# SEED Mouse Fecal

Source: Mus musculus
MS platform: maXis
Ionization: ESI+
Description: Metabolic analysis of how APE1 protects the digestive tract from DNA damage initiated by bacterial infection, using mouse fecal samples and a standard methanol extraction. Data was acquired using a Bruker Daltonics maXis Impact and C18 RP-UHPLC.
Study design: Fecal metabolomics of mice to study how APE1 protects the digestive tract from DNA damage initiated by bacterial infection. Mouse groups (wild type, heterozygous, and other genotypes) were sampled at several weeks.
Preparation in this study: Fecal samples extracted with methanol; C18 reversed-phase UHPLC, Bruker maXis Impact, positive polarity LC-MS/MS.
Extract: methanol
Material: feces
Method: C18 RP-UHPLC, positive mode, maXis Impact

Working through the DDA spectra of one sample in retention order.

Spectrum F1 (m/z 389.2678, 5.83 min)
big peaks [above 20% of base peak]: 133.1005 [C10H13+]; 145.1002 [C11H13+]; 147.1166 [C11H15+]; 159.1169 [C12H15+]; 161.1317 [C12H17+]; 199.1477 [C15H19+]; 213.1631 [C16H21+]; 307.2409 [C23H31+ (loss of CH6O4)]; 325.2515 [C23H33O+ (loss of CH2O2 + H2O)]; 355.2613
-> The ion is C24H37O4+. Class: Steroids and steroid derivatives. (p = 1.00)

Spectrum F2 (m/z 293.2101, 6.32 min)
big peaks [above 20% of base peak]: 151.1111 [C10H15O+]; 293.2096 [C18H29O3+ (precursor)]
mid-size peaks [5-20%]: 93.0685 [C7H9+]; 105.0693 [C8H9+]; 107.0830; 121.0643 [C8H9O+]; 123.0790 [C8H11O+]; 163.1109 [C11H15O+]; 165.1244; 249.1835 [C16H25O2+ (loss of C2H4O)]
-> The ion is C18H29O3+. (p = 0.91).
Candidates for C18H28O3 [M+H]+, with the chance of each: 0.16 Mueggelone, CCC=CCC1OC1C=CC1CCCCCCCC(=O)O1; 0.84 none of these

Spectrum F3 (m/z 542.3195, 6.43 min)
big peaks [above 20% of base peak]: 104.1066 [C5H14NO+]; 146.9811 [C2H5NaO4P+]; 184.0718; 483.2458 [C23H41NaO7P+ (loss of C3H9N)]; 484.2493
mid-size peaks [5-20%]: 86.0967 [C5H12N+]; 337.2724; 542.3190 [C26H50NNaO7P+ (precursor)]
small peaks [below 5%]: 338.2756; 485.2518
-> C26H50NNaO7P+; most likely C26H50NO7P as [M+Na]+. No structure assigned. (p = 0.99)

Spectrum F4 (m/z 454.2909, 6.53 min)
big peaks [above 20% of base peak]: 313.2721 [C19H37O3+]; 314.2755
mid-size peaks [5-20%]: 155.0094 [C3H8O5P+]; 282.2778 [C18H36NO+]
small peaks [below 5%]: 85.1016; 98.9841 [H4O4P+]; 109.1004; 173.0199; 283.2830; 315.2793
-> Level 3: LPE 16:0 | C21H44NO7P | [M+H]+.

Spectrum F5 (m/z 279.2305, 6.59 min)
big peaks [above 20% of base peak]: 67.0543 [C5H7+]; 81.0697 [C6H9+]; 93.0693 [C7H9+]; 95.0852 [C7H11+]; 109.1006 [C8H13+]
mid-size peaks [5-20%]: 79.0541 [C6H7+]; 107.0845 [C8H11+]; 121.1010 [C9H13+]; 123.1158 [C9H15+]; 131.0852 [C10H11+]
-> The ion is C18H31O2+. Class: Fatty Acyls. (p = 1.00)

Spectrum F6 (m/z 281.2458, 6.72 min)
big peaks [above 20% of base peak]: 81.0695 [C6H9+]; 83.0853 [C6H11+]; 91.0538 [C7H7+]; 93.0693 [C7H9+]; 95.0852 [C7H11+]; 107.0846 [C8H11+]; 109.1004 [C8H13+]; 119.0844 [C9H11+]; 121.1003 [C9H13+]; 133.1003 [C10H13+]
-> The ion is C18H33O2+. Class: Fatty Acyls. (p = 1.00)

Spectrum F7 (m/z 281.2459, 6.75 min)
big peaks [above 20% of base peak]: 81.0696 [C6H9+]; 91.0531 [C7H7+]; 93.0688 [C7H9+]; 95.0848 [C7H11+]; 97.1004 [C7H13+]; 107.0847 [C8H11+]; 109.1007 [C8H13+]; 119.0847 [C9H11+]; 121.0998 [C9H13+]; 123.1157 [C9H15+]
-> The ion is C18H33O2+. (p = 1.00)

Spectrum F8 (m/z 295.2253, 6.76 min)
big peaks [above 20% of base peak]: 81.0699 [C6H9+]; 93.0694 [C7H9+]; 95.0861 [C7H11+]; 105.0691 [C8H9+]; 107.0844 [C8H11+]; 119.0846 [C9H11+]; 135.1150 [C10H15+]; 151.1109 [C10H15O+]; 161.1317 [C12H17+]; 179.1405 [C12H19O+]
-> The ion is C18H31O3+. (p = 1.00)

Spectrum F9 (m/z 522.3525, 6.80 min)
big peaks [above 20% of base peak]: 104.1064 [C5H14NO+]; 184.0720 [C5H15NO4P+]
mid-size peaks [5-20%]: 86.0962 [C5H12N+]; 124.9987 [C2H6O4P+]; 185.0751; 522.3522 [C26H53NO7P+ (precursor)]
small peaks [below 5%]: 258.1085; 339.2872; 504.3422 [C26H51NO6P+ (loss of H2O)]
-> LPC 18:1, C26H52NO7P, [M+H]+; lysophosphatidylcholine by its class-specific fragments.

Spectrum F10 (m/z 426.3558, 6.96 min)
big peaks [above 20% of base peak]: 85.0279 [C4H5O2+]; 426.3557 [C25H48NO4+ (precursor)]
mid-size peaks [5-20%]: 107.0843 [C8H11+]; 121.1014 [C9H13+]; 123.0428 [C7H7O2+]; 123.0786 [C8H11O+]; 144.0996 [C7H14NO2+]; 145.1003 [C11H13+]; 149.0953 [C10H13O+]; 151.0727
-> Fragments are those of a acylcarnitine. Mass fits CAR 18:1, C25H47NO4, as [M+H]+.

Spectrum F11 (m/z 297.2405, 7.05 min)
big peaks [above 20% of base peak]: 71.0853 [C5H11+]; 81.0700 [C6H9+]; 93.0689 [C7H9+]; 95.0851 [C7H11+]; 99.0799 [C6H11O+]; 105.0700 [C8H9+]; 107.0849 [C8H11+]; 119.0842 [C9H11+]; 121.0998 [C9H13+]; 147.1152 [C11H15+]
-> The ion is C18H33O3+. (p = 1.00)

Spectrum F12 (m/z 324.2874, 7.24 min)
big peaks [above 20% of base peak]: 67.0540 [C5H7+]; 79.0534 [C6H7+]; 81.0696 [C6H9+]; 91.0531 [C7H7+]; 93.0691 [C7H9+]; 95.0853 [C7H11+]; 107.0842 [C8H11+]; 109.0997 [C8H13+]; 306.2767 [C20H36NO+ (loss of H2O)]; 307.2628 [C20H35O2+ (loss of NH3)]
-> The ion is C20H38NO2+. (p = 1.00)

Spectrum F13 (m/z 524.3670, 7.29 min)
big peaks [above 20% of base peak]: 104.1059 [C5H14NO+]; 184.0718 [C5H15NO4P+]
mid-size peaks [5-20%]: 124.9987 [C2H6O4P+]; 185.0754; 524.3659 [C26H55NO7P+ (precursor)]
small peaks [below 5%]: 86.0960 [C5H12N+]; 258.1086; 341.3032 [C21H41O3+]; 506.3569 [C26H53NO6P+ (loss of H2O)]
-> Fragments are those of a lysophosphatidylcholine. Mass fits LPC 18:0, C26H54NO7P, as [M+H]+.

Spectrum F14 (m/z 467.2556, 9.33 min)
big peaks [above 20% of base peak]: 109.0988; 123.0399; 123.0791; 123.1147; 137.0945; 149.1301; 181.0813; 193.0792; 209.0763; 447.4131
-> Unknown.

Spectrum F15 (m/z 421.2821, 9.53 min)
big peaks [above 20% of base peak]: 251.0794 [C15H11N2O2+]; 350.1958; 421.2813 [C27H37N2O2+ (precursor)]
mid-size peaks [5-20%]: 252.0829; 308.1486; 309.1564 [C19H21N2O2+]; 321.1566 [C20H21N2O2+]; 322.1598; 351.2009
small peaks [below 5%]: 238.0724
-> C27H37N2O2+; most likely C27H36N2O2 as [M+H]+. No structure assigned. (p = 1.00).
Candidates for C27H36N2O2 [M+H]+, with the chance of each: 0.10 1-(2-ethylhexylamino)-4-(pentylamino)anthracene-9,10-dione, CCCCCNc1ccc(NCC(CC)CCCC)c2c1C(=O)c1ccccc1C2=O; 0.09 CCCCCCCCNc1ccc(NCCCCC)c2c1C(=O)c1ccccc1C2=O (in silico); 0.09 CCCCC(CC)CNc1ccc(NCCC(C)C)c2c1C(=O)c1ccccc1C2=O; 0.72 none of these

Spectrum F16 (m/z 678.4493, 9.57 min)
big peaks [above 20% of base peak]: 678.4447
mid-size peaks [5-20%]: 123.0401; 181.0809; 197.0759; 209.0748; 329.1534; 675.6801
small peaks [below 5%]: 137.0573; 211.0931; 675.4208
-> Unassigned.

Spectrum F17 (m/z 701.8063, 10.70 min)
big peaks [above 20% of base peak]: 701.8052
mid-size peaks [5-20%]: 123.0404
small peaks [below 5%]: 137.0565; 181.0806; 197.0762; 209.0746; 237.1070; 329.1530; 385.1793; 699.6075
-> No confident match or formula.

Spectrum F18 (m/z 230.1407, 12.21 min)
big peaks [above 20% of base peak]: 107.0599 [C6H7N2+]; 124.0869 [C6H10N3+]; 148.0865 [C8H10N3+ (loss of C4H6N2)]; 149.0837; 230.1400 [C12H16N5+ (precursor)]
mid-size peaks [5-20%]: 172.0873 [C10H10N3+ (loss of C2H6N2)]; 189.1136 [C10H13N4+ (loss of C2H3N)]
small peaks [below 5%]: 131.0626; 150.0774 [C6H8N5+ (loss of C6H8)]; 228.1201
-> The ion is C12H16N5+. Class: Diazines. (p = 1.00)
